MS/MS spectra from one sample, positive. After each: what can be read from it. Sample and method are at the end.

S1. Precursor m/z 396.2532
396.254 (59) [C25H34NO3+ (precursor)] 232.206 (100) [C16H26N+] 165.055 (8) [C9H9O3+] 147.044 (13) [C9H7O2+] 123.044 (24) [C7H7O2+] 119.049 (10) [C8H7O+] 95.049 (3)
Annotation: Composition C25H34NO3+; not identified further. Estimated probability 0.99. tR 3.2 min.

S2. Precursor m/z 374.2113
374.211 (100) [C25H28NO2+ (precursor)] 344.164 (1) 283.156 (1) 270.149 (3) [C17H20NO2+] 242.154 (7) [C16H20NO+] 226.159 (34) [C16H20N+] 224.143 (7) [C16H18N+] 196.112 (2) [C14H14N+] 131.049 (9) [C9H7O+] 121.065 (1) [C8H9O+] 107.049 (11) [C7H7O+] 105.070 (26) [C8H9+] 103.055 (14) [C8H7+] 79.055 (4) [C6H7+]
Annotation: Composition C25H28NO2+; not identified further. Estimated probability 0.99. tR 3.5 min.

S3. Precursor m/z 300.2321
300.232 (100) [C20H30NO+ (precursor)] 270.185 (3) [C18H24NO+ (C2H6 lost)] 256.170 (2) 228.138 (4) [C15H18NO+ (C5H12 lost)] 180.175 (36) [C12H22N+] 164.143 (4) [C11H18N+] 150.128 (3) [C10H16N+] 125.096 (2) 121.065 (63) [C8H9O+] 105.070 (7) [C8H9+] 93.070 (4) [C7H9+]
Annotation: Composition C20H30NO+; not identified further. Estimated probability 0.99. tR 3.0 min.

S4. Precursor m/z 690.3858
360.192 (15) [C19H26N3O4+] 331.201 (32) [C17H25N5O2+•] 303.331 (5) 303.207 (98) [C18H27N2O2+] 263.139 (13) 245.129 (49) [C14H17N2O2+] 217.134 (77) [C13H17N2O+] 204.138 (45) [C13H18NO+] 140.143 (100) [C9H18N+] 120.081 (12) [C8H10N+] 116.071 (27) [C5H10NO2+] 84.081 (5) [C5H10N+] 70.066 (86) [C4H8N+] 57.071 (6) [C4H9+]
Annotation: Likely formula C38H51N5O7 ([M+H]+, ion C38H52N5O7+). Estimated probability 0.91. tR 3.2 min.

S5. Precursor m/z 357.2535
357.253 (100) [C22H33N2O2+ (precursor)] 340.281 (3) 303.334 (4) 237.232 (6) 219.073 (5) 219.049 (6) 209.202 (15) [C13H25N2+] 131.048 (5) 121.065 (13) [C8H9O+] 107.049 (3) [C7H7O+] 105.070 (9) [C8H9+] 103.055 (4) [C8H7+] 93.069 (3) [C7H9+] 76.067 (3)
Annotation: Composition C22H33N2O2+; not identified further. Estimated probability 0.97. tR 3.5 min.

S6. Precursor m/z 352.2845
329.138 (5) 280.227 (100) [C17H30NO2+ (C4H8O lost)] 250.180 (5) [C15H24NO2+] 235.107 (10) 232.207 (12) [C16H26N+] 204.175 (6) [C14H22N+] 179.166 (4) 179.118 (9) 178.159 (9) [C12H20N+] 150.128 (5) [C10H16N+] 136.112 (10) [C9H14N+] 136.062 (4) 121.065 (13) [C8H9O+] 84.960 (6)
Annotation: Composition C21H38NO3+; not identified further. Estimated probability 0.97. tR 3.5 min.

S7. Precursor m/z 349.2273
349.228 (100) [C23H29N2O+ (precursor)] 331.217 (3) 229.170 (61) [C15H21N2+] 218.928 (2) 121.065 (50) [C8H9O+] 113.071 (2) 105.070 (3) [C8H9+] 93.070 (5) [C7H9+] 91.055 (3) [C7H7+]
Annotation: Composition C23H29N2O+; not identified further. Estimated probability 0.94. tR 3.5 min.

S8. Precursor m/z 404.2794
404.279 (100) [C24H38NO4+ (precursor)] 386.269 (47) 268.227 (20) 256.181 (9) 250.217 (9) [C16H28NO+] 222.221 (38) [C15H28N+] 194.190 (14) 182.191 (9) [C12H24N+] 180.175 (66) [C12H22N+] 178.159 (9) [C12H20N+] 138.128 (25) [C9H16N+] 126.128 (10) [C8H16N+] 97.101 (9) [C7H13+] 69.070 (18) [C5H9+]
Annotation: Composition C24H38NO4+; not identified further. Estimated probability 0.99. tR 3.3 min.

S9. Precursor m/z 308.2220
308.222 (100) [C18H30NO3+ (precursor)] 290.212 (40) [C18H28NO2+ (H2O lost)] 264.194 (2) 236.173 (2) 219.072 (3) 219.048 (3) 188.106 (4) 188.083 (2) 143.086 (9) [C11H11+] 136.076 (2) [C8H10NO+] 134.105 (2) 121.065 (24) [C8H9O+] 105.070 (3) [C8H9+] 93.070 (3) [C7H9+]
Annotation: Likely formula C18H29NO3 ([M+H]+, ion C18H30NO3+). Estimated probability 0.99. tR 3.0 min.
Candidates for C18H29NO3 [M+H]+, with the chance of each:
- 10-hydroxy-N-[2-(4-hydroxyphenyl)ethyl]decanamide, O=C(CCCCCCCCCO)NCCc1ccc(O)cc1 19%
- 3-hydroxydecanoyl tyramine, CCCCCCCC(O)CC(=O)NCCc1ccc(O)cc1 (in silico) 11%
- 4-hydroxy-N-[2-(4-hydroxyphenyl)ethyl]decanamide, CCCCCCC(O)CCC(=O)NCCc1ccc(O)cc1 (in silico) 3%
- none of these 67%

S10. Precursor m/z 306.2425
306.242 (100) [C19H32NO2+ (precursor)] 263.188 (1) 220.205 (2) 219.764 (1) 208.087 (1) 206.190 (20) [C14H24N+] 192.175 (10) [C13H22N+] 169.076 (1) 149.120 (1) 135.104 (1) 121.065 (1) [C8H9O+] 87.044 (1)
Annotation: Composition C19H32NO2+; not identified further. Estimated probability 1.00. tR 3.3 min.

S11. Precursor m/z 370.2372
370.237 (100) [C23H32NO3+ (precursor)] 297.172 (2) 222.185 (16) [C14H24NO+] 206.190 (15) [C14H24N+] 190.159 (5) [C13H20N+] 147.044 (2) [C9H7O2+] 136.062 (8) 131.049 (5) [C9H7O+] 123.044 (3) [C7H7O2+] 121.065 (4) [C8H9O+] 120.081 (2) [C8H10N+] 107.049 (5) [C7H7O+] 105.070 (2) [C8H9+] 103.055 (8) [C8H7+]
Annotation: Composition C23H32NO3+; not identified further. Estimated probability 0.99. tR 3.3 min.

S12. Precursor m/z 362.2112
362.211 (45) [C24H28NO2+ (precursor)] 242.154 (66) [C16H20NO+] 121.065 (100) [C8H9O+] 103.054 (4) 93.070 (8) [C7H9+]
Annotation: Composition C24H28NO2+; not identified further. Estimated probability 0.99. tR 3.1 min.

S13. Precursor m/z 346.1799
346.179 (100) [C23H24NO2+ (precursor)] 300.231 (2) 255.126 (2) 226.159 (28) [C16H20N+] 217.252 (2) 198.128 (43) [C14H16N+] 131.049 (12) [C9H7O+] 121.065 (32) [C8H9O+] 107.049 (13) [C7H7O+] 105.070 (14) [C8H9+] 103.055 (18) [C8H7+] 93.070 (3) [C7H9+] 91.055 (1) 79.055 (5) [C6H7+]
Annotation: Composition C23H24NO2+; not identified further. Estimated probability 0.99. tR 3.3 min.

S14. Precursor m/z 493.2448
380.156 (4) 303.329 (3) 283.108 (56) [C16H15N2O3+] 255.113 (100) [C15H15N2O2+] 227.118 (50) [C14H15N2O+] 130.066 (5) [C9H8N+] 70.066 (9) [C4H8N+]
Annotation: Composition C27H33N4O5+; not identified further. Another ion of the same compound would help confirm this. Estimated probability 0.91. tR 3.0 min.

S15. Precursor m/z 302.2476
302.248 (70) [C20H32NO+ (precursor)] 192.138 (36) [C12H18NO+] 182.190 (13) [C12H24N+] 121.065 (100) [C8H9O+] 105.070 (3) 93.070 (3) 72.081 (8) [C4H10N+]
Annotation: Composition C20H32NO+; not identified further. Estimated probability 0.99. tR 3.4 min.

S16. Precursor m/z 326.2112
326.211 (100) [C21H28NO2+ (precursor)] 178.159 (46) [C12H20N+] 149.060 (2) [C9H9O2+] 131.049 (19) [C9H7O+] 121.065 (2) 107.049 (18) [C7H7O+] 105.070 (2) 103.055 (23) [C8H7+] 79.055 (5) [C6H7+]
Annotation: Composition C21H28NO2+; not identified further. Estimated probability 0.99. tR 3.1 min.

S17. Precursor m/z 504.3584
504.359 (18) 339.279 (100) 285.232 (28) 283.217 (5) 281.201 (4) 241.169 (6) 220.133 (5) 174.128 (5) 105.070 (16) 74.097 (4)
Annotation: Not annotated. tR 3.5 min.

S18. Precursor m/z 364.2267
364.226 (16) [C24H30NO2+ (precursor)] 266.117 (6) 254.117 (6) [C16H16NO2+] 244.169 (15) [C16H22NO+] 236.107 (8) [C16H14NO+] 146.060 (4) 136.062 (3) 121.065 (100) [C8H9O+] 105.034 (11) [C7H5O+] 93.070 (5) [C7H9+] 69.070 (42) [C5H9+] 55.055 (3)
Annotation: Composition C24H30NO2+; not identified further. Another ion of the same compound would help confirm this. Estimated probability 0.92. tR 3.5 min.

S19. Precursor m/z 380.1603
283.107 (13) 255.113 (100) [C15H15N2O2+] 227.118 (97) [C14H15N2O+] 219.064 (6) 130.065 (20) [C9H8N+] 121.065 (12) [C8H9O+] 105.070 (4) 70.066 (21) [C4H8N+]
Annotation: Likely formula C21H21N3O4 ([M+H]+, ion C21H22N3O4+). Estimated probability 0.96. tR 3.0 min.

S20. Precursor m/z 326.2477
326.248 (58) [C22H32NO+ (precursor)] 308.175 (4) 206.190 (71) [C14H24N+] 179.154 (4) 178.160 (12) [C12H20N+] 135.092 (11) 121.065 (100) [C8H9O+] 107.050 (4) 103.055 (7) [C8H7+] 93.070 (6) [C7H9+]
Annotation: Composition C22H32NO+; not identified further. Estimated probability 1.00. tR 3.6 min.

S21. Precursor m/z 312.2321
312.232 (67) [C21H30NO+ (precursor)] 192.175 (68) [C13H22N+] 164.143 (7) [C11H18N+] 121.065 (100) [C8H9O+] 105.070 (4) [C8H9+] 103.055 (6) [C8H7+] 93.070 (7) [C7H9+]
Annotation: Likely formula C21H29NO ([M+H]+, ion C21H30NO+). Estimated probability 0.84. tR 3.1 min.

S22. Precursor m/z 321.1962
321.196 (89) [C21H25N2O+ (precursor)] 201.139 (96) [C13H17N2+] 121.065 (100) [C8H9O+] 103.055 (3) 93.070 (7) [C7H9+]
Annotation: Composition C21H25N2O+; not identified further. Estimated probability 0.99. tR 3.0 min.

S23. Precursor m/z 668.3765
446.274 (9) 303.312 (9) 299.209 (27) [C14H27N4O3+] 281.197 (27) 270.181 (10) [C13H24N3O3+] 233.164 (16) [C12H19N5+•] 223.108 (13) [C11H15N2O3+] 205.097 (9) 186.124 (76) [C8H16N3O2+] 166.086 (9) [C9H12NO2+] 129.102 (100) [C6H13N2O+] 120.081 (46) [C8H10N+] 86.097 (34) [C5H12N+] 84.081 (58) [C5H10N+]
Annotation: Likely formula C34H49N7O7 ([M+H]+, ion C34H50N7O7+). Estimated probability 0.99. tR 3.3 min.

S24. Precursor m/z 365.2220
365.224 (9) [C23H29N2O2+ (precursor)] 188.071 (39) [C11H10NO2+] 178.159 (100) [C12H20N+] 146.060 (40) [C9H8NO+] 144.081 (7) [C10H10N+] 121.065 (4) 118.065 (4)
Annotation: Composition C23H29N2O2+; not identified further. Estimated probability 0.97. tR 3.1 min.

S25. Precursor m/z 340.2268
340.227 (100) [C22H30NO2+ (precursor)] 297.172 (1) 226.159 (2) [C16H20N+] 192.175 (28) [C13H22N+] 149.120 (1) 149.060 (1) [C9H9O2+] 131.049 (10) [C9H7O+] 121.065 (2) [C8H9O+] 107.049 (10) [C7H7O+] 105.070 (1) [C8H9+] 103.055 (12) [C8H7+] 85.054 (1) 79.055 (2) [C6H7+]
Annotation: Tentative composition C22H30NO2+. Estimated probability 0.85. tR 3.3 min.

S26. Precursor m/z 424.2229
303.330 (5) 277.154 (62) 259.144 (17) [C15H19N2O2+] 231.149 (77) [C14H19N2O+] 174.128 (100) [C12H16N+] 166.086 (12) [C9H12NO2+] 134.096 (5) [C9H12N+] 132.081 (14) [C9H10N+] 129.070 (4) 121.065 (5) [C8H9O+] 120.081 (36) [C8H10N+] 105.070 (13) [C8H9+] 91.054 (5) [C7H7+] 84.081 (60) [C5H10N+]
Annotation: Composition C24H30N3O4+; not identified further. Estimated probability 0.96. tR 3.1 min.

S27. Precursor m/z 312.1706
294.160 (69) 266.129 (45) [C16H16N3O+ (C2H6O lost)] 242.118 (34) [C15H16NO2+ (C3H6N2 lost)] 214.122 (43) 213.066 (89) [C12H9N2O2+ (C6H13N lost)] 198.128 (100) [C14H16N+] 192.175 (75) 185.071 (79) [C11H9N2O+] 165.139 (33) [C10H17N2+] 164.144 (13) [C11H18N+] 164.131 (32) [C10H16N2+•] 135.092 (61) [C8H11N2+] 121.065 (94) [C8H9O+] 105.070 (14) [C8H9+]
Annotation: Composition C18H22N3O2+; not identified further. Estimated probability 0.95. tR 3.3 min.

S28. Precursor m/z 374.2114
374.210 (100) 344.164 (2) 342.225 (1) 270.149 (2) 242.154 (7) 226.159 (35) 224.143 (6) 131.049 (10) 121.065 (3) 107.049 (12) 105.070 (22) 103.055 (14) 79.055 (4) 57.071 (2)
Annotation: Unknown. tR 3.4 min.

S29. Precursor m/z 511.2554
303.336 (3) 283.108 (28) [C16H15N2O3+] 255.113 (100) [C15H15N2O2+] 229.155 (9) [C11H21N2O3+] 227.118 (98) [C14H15N2O+] 227.092 (5) [C11H15O5+] 130.065 (19) [C9H8N+] 70.066 (37) [C4H8N+]
Annotation: Likely formula C27H34N4O6 ([M+H]+, ion C27H35N4O6+). Estimated probability 0.95. tR 3.0 min.

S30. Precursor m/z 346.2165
346.217 (62) [C24H28NO+ (precursor)] 226.159 (74) [C16H20N+] 121.065 (100) [C8H9O+] 105.070 (14) [C8H9+] 103.055 (4) 93.070 (8) [C7H9+]
Annotation: Composition C24H28NO+; not identified further. Estimated probability 1.00. tR 3.5 min.

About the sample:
Sample origin: Staphylococcus
Acquired on: Q Exactive HF
Preparation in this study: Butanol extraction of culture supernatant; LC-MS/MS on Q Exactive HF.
Sample: medium: BHI
Project: Staphylococcus epidermidis antimicrobial peptides and heterologous BGC knockout
